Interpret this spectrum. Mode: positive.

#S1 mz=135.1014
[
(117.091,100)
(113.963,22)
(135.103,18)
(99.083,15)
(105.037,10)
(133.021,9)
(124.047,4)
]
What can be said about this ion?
C6H15O3+; most likely C6H14O3 as [M+H]+. No structure assigned. Observed at 53 s.
Chance of each structure for C6H14O3 [M+H]+: Trimethylolpropane, CCC(CO)(CO)CO: 22% | 1,1'-oxydi-2-propanol, CC(O)COCC(C)O: 6% | 3-methylpentane-1,2,4-triol, CC(O)C(C)C(O)CO: 4% | other: 68%
Peak assignments: m/z 135.103 C6H15O3+ (precursor) | m/z 117.091 C6H13O2+ loss of H2O

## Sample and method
Sample origin: Homo sapiens
MS platform: maXis
Method: C18 reverse phase, ESI positive, maXis
Material: facial skin swab
Extract: ethanol-water 1:1
Clinical group: healthy
Dataset: Shiseido skin samples
MassIVE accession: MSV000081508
